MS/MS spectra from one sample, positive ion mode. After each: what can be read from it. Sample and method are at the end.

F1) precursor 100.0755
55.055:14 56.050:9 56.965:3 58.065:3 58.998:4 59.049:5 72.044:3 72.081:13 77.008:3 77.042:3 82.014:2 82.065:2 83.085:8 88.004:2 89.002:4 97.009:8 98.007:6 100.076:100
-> Composition C5H10NO+; not identified further. Eluted at 10.2 min.
Peaks:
55.055 = C4H7+ (CH3NO lost)
56.050 = C3H6N+ (C2H4O lost)
58.065 = C3H8N+ (C2H2O lost)
59.049 = C3H7O+ (C2H3N lost)
72.044 = C3H6NO+ (C2H4 lost)
72.081 = C4H10N+ (CO lost)
82.065 = C5H8N+ (H2O lost)
100.076 = C5H10NO+ (precursor)

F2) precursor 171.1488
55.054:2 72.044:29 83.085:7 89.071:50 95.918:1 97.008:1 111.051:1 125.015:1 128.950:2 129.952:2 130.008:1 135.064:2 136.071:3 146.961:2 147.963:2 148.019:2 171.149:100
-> Ion C9H19N2O+, likely [M+H]+ of C9H18N2O; structure open. Eluted at 9.9 min.
Candidates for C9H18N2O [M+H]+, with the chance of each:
3-Cyclohexyl-1,1-dimethylurea, CN(C)C(=O)NC1CCCCC1: 38%
none of these: 62%
Peaks:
55.054 = C4H7+ (C5H12N2O lost)
72.044 = C3H6NO+ (C6H13N lost)
83.085 = C6H11+ (C3H8N2O lost)
89.071 = C3H9N2O+ (C6H10 lost)
171.149 = C9H19N2O+ (precursor)

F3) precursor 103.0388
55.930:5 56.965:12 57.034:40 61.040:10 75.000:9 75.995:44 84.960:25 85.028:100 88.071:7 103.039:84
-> Ion C4H7O3+, likely [M+H]+ of C4H6O3; structure open. Eluted at 9.7 min.
Candidates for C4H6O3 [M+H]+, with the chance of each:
Acetoacetic acid, CC(=O)CC(=O)O: 8%
O=C1CC(O)CO1: 6%
3,4-dihydroxybut-3-en-2-one, CC(=O)C(O)=CO: 5%
none of these: 81%
Peaks:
57.034 = C3H5O+ (CH2O2 lost)
85.028 = C4H5O2+ (H2O lost)
103.039 = C4H7O3+ (precursor)

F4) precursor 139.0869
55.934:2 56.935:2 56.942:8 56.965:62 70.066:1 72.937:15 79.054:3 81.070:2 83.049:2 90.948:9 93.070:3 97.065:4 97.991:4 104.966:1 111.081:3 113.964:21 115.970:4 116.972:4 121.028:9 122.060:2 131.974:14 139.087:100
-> Unassigned. Eluted at 9.8 min.

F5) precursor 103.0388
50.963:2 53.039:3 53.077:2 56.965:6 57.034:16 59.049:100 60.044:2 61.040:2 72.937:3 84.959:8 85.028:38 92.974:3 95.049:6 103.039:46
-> Ion C4H7O3+, likely [M+H]+ of C4H6O3; structure open. Eluted at 9.8 min.
Candidates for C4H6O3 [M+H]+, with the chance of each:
Acetoacetic acid, CC(=O)CC(=O)O: 15%
4-hydroxy-4-methyloxetan-2-one, CC1(O)CC(=O)O1: 6%
Propylene carbonate, CC1COC(=O)O1: 4%
none of these: 75%
Peaks:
57.034 = C3H5O+ (CH2O2 lost)
59.049 = C3H7O+ (CO2 lost)
85.028 = C4H5O2+ (H2O lost)
103.039 = C4H7O3+ (precursor)

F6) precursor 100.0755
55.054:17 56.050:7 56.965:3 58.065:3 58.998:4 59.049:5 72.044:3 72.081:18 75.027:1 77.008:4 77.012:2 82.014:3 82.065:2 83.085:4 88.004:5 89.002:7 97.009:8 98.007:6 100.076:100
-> Composition C5H10NO+; not identified further. Eluted at 9.6 min.
Candidates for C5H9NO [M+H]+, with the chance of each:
butan-2-one cyanohydrin, CCC(C)(O)C#N: 18%
none of these: 82%
Peaks:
55.054 = C4H7+ (CH3NO lost)
56.050 = C3H6N+ (C2H4O lost)
58.065 = C3H8N+ (C2H2O lost)
59.049 = C3H7O+ (C2H3N lost)
72.044 = C3H6NO+ (C2H4 lost)
72.081 = C4H10N+ (CO lost)
82.065 = C5H8N+ (H2O lost)
100.076 = C5H10NO+ (precursor)

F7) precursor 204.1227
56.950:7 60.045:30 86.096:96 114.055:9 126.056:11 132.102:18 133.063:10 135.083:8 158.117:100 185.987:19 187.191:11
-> Composition C9H18NO4+; not identified further. Likely class: Carboxylic acids and derivatives. Eluted at 10.2 min.
Peaks:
60.045 = C2H6NO+ (C7H12O3 lost)
86.096 = C5H12N+ (C4H6O4 lost)
114.055 = C5H8NO2+ (C4H10O2 lost)
132.102 = C6H14NO2+ (C3H4O2 lost)
158.117 = C8H16NO2+ (CH2O2 lost)

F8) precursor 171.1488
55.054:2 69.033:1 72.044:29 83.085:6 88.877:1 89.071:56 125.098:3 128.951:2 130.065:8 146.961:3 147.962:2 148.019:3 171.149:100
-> Ion C9H19N2O+, likely [M+H]+ of C9H18N2O; structure open. Eluted at 10.2 min.
Candidates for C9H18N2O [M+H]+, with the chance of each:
3-Cyclohexyl-1,1-dimethylurea, CN(C)C(=O)NC1CCCCC1: 37%
none of these: 63%
Peaks:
72.044 = C3H6NO+ (C6H13N lost)
83.085 = C6H11+ (C3H8N2O lost)
89.071 = C3H9N2O+ (C6H10 lost)
171.149 = C9H19N2O+ (precursor)

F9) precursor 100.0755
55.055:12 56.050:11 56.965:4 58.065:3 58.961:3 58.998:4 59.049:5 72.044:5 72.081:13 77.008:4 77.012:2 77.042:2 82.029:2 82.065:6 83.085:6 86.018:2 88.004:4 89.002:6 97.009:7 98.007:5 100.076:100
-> Composition C5H10NO+; not identified further. Eluted at 10.0 min.
Peaks:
55.055 = C4H7+ (CH3NO lost)
56.050 = C3H6N+ (C2H4O lost)
58.065 = C3H8N+ (C2H2O lost)
59.049 = C3H7O+ (C2H3N lost)
72.044 = C3H6NO+ (C2H4 lost)
72.081 = C4H10N+ (CO lost)
82.065 = C5H8N+ (H2O lost)
100.076 = C5H10NO+ (precursor)

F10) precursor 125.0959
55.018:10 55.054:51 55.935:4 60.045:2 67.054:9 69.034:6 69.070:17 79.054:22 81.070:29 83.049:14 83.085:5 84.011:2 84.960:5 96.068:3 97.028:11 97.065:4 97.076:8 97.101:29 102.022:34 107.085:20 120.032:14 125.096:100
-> Composition C8H13O+; not identified further. Eluted at 10.3 min.
Peaks:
55.018 = C3H3O+ (C5H10 lost)
55.054 = C4H7+ (C4H6O lost)
67.054 = C5H7+ (C3H6O lost)
69.034 = C4H5O+ (C4H8 lost)
69.070 = C5H9+ (C3H4O lost)
79.054 = C6H7+ (C2H6O lost)
81.070 = C6H9+ (C2H4O lost)
83.049 = C5H7O+ (C3H6 lost)
83.085 = C6H11+ (C2H2O lost)
97.065 = C6H9O+ (C2H4 lost)
97.101 = C7H13+ (CO lost)
107.085 = C8H11+ (H2O lost)
125.096 = C8H13O+ (precursor)

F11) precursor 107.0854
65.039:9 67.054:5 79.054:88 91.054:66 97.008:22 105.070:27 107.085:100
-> Composition C8H11+; not identified further. Eluted at 9.7 min.
Peaks:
65.039 = C5H5+ (C3H6 lost)
67.054 = C5H7+ (C3H4 lost)
79.054 = C6H7+ (C2H4 lost)
91.054 = C7H7+ (CH4 lost)
107.085 = C8H11+ (precursor)

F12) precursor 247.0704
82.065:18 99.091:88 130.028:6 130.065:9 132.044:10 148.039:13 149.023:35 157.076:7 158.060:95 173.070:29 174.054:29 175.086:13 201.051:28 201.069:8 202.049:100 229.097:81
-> Tentative composition C12H11N2O4+. Eluted at 9.9 min.
Peaks:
130.065 = C9H8N+ (C3H3NO4 lost)
132.044 = C8H6NO+ (C4H5NO3 lost)
148.039 = C8H6NO2+ (C4H5NO2 lost)
149.023 = C8H5O3+ (C4H6N2O lost)
157.076 = C10H9N2+ (C2H2O4 lost)
158.060 = C10H8NO+ (C2H3NO3 lost)
173.070 = C10H9N2O+ (C2H2O3 lost)
174.054 = C10H8NO2+ (C2H3NO2 lost)
175.086 = C10H11N2O+ (C2O3 lost)
202.049 = C11H8NO3+ (CH3NO lost)

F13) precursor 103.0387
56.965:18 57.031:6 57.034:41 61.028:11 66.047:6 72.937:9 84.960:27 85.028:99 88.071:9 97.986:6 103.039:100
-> Ion C4H7O3+, likely [M+H]+ of C4H6O3; structure open. Eluted at 9.6 min.
Candidates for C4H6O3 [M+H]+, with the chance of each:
Acetoacetic acid, CC(=O)CC(=O)O: 11%
Succinic acid semialdehyde, O=CCCC(=O)O: 9%
none of these: 80%
Peaks:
57.034 = C3H5O+ (CH2O2 lost)
61.028 = C2H5O2+ (C2H2O lost)
85.028 = C4H5O2+ (H2O lost)
103.039 = C4H7O3+ (precursor)

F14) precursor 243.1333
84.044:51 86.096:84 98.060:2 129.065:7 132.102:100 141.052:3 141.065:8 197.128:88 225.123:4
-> Ion C11H19N2O4+, likely [M+H]+ of C11H18N2O4; structure open. Likely class: Carboxylic acids and derivatives. Eluted at 9.6 min.
Candidates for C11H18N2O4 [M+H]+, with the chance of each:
3-(5-butan-2-yl-3,6-dioxopiperazin-2-yl)propanoic acid, CCC(C)C1NC(=O)C(CCC(=O)O)NC1=O: 5%
PyroglutamylIsoleucine, CCC(C)C(NC(=O)C1CCC(=O)N1)C(=O)O: 5%
Pyroglutamylleucine, CC(C)CC(NC(=O)C1CCC(=O)N1)C(=O)O: 5%
none of these: 85%
Peaks:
84.044 = C4H6NO+ (C7H13NO3 lost)
86.096 = C5H12N+ (C6H7NO4 lost)
129.065 = C5H9N2O2+ (C6H10O2 lost)
132.102 = C6H14NO2+ (C5H5NO2 lost)
141.065 = C6H9N2O2+ (C5H10O2 lost)
197.128 = C10H17N2O2+ (CH2O2 lost)
225.123 = C11H17N2O3+ (H2O lost)

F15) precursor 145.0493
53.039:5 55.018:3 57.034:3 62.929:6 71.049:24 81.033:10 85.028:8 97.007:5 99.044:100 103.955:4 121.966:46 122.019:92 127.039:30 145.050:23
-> Composition C6H9O4+; not identified further. Eluted at 9.8 min.
Peaks:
53.039 = C4H5+ (C2H4O4 lost)
71.049 = C4H7O+ (C2H2O3 lost)
81.033 = C5H5O+ (CH2O2 + H2O lost)
85.028 = C4H5O2+ (C2H4O2 lost)
99.044 = C5H7O2+ (CH2O2 lost)
127.039 = C6H7O3+ (H2O lost)
145.050 = C6H9O4+ (precursor)

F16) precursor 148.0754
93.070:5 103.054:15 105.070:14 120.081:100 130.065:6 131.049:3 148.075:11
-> Composition C9H10NO+; not identified further. Eluted at 10.3 min.
Candidates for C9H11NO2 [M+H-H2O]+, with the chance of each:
Phenylalanine, NC(Cc1ccccc1)C(=O)O: 18%
none of these: 82%
Peaks:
93.070 = C7H9+ (C2HNO lost)
103.054 = C8H7+ (CH3NO lost)
105.070 = C8H9+ (HNCO lost)
120.081 = C8H10N+ (CO lost)
130.065 = C9H8N+ (H2O lost)
148.075 = C9H10NO+ (precursor)

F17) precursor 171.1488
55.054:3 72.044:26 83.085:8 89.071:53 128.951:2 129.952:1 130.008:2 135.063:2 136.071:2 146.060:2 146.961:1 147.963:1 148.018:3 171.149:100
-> Ion C9H19N2O+, likely [M+H]+ of C9H18N2O; structure open. Eluted at 9.6 min.
Candidates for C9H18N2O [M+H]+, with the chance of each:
3-Cyclohexyl-1,1-dimethylurea, CN(C)C(=O)NC1CCCCC1: 37%
none of these: 63%
Peaks:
55.054 = C4H7+ (C5H12N2O lost)
72.044 = C3H6NO+ (C6H13N lost)
83.085 = C6H11+ (C3H8N2O lost)
89.071 = C3H9N2O+ (C6H10 lost)
171.149 = C9H19N2O+ (precursor)

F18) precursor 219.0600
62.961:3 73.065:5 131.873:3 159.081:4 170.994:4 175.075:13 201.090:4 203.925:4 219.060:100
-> Not annotated. Eluted at 10.2 min.

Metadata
Source: Homo sapiens
Preparation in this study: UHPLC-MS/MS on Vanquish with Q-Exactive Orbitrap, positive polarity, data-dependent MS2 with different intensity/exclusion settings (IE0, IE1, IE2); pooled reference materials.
Sample metadata: material: serum (reference material SRM 909c); method: LC-MS/MS positive, data-dependent MS2 setting IE2
Title: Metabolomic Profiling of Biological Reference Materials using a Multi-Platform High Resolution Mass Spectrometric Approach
